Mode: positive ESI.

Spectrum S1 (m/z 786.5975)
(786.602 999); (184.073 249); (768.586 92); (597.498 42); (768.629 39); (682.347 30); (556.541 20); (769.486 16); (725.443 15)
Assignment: [M+H]+ of PC 36:2, C44H84NO8P (rule-based lipid annotation). tR 292 s.
Annotated peaks: 184.073 C9H12O4+•; 786.602 C44H85NO8P+ (precursor)

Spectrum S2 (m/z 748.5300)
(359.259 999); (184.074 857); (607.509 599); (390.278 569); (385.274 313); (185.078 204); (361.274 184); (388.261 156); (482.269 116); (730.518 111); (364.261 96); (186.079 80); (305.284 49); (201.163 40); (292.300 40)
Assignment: The ion is C43H75NO7P+. Likely class: Glycerophospholipids. Estimated probability 1.00. tR 383 s.
Annotated peaks: 184.074 C5H15NO4P+; 201.163 C15H21+; 292.300 C20H38N+; 305.284 C21H37O+; 359.259 C23H35O3+; 361.274 C23H37O3+; 364.261 C18H39NO4P+; 388.261 C20H39NO4P+; 390.278 C20H41NO4P+; 482.269 C25H41NO6P+; 607.509 C41H67O3+ loss of C2H8NO4P; 730.518 C43H73NO6P+ loss of H2O

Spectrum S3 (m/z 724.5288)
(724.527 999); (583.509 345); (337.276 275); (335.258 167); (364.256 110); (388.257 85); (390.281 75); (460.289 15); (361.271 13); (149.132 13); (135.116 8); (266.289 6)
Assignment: Likely formula C41H74NO7P ([M+H]+, ion C41H75NO7P+). Likely class: Glycerophospholipids. Estimated probability 0.98. tR 385 s.
Annotated peaks: 335.258 C21H35O3+; 337.276 C21H37O3+; 390.281 C27H36NO+; 583.509 C39H67O3+ loss of C2H8NO4P; 724.527 C41H75NO7P+ (precursor)

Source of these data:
Method: QTOF positive mode
Run type: pooled QC
Project: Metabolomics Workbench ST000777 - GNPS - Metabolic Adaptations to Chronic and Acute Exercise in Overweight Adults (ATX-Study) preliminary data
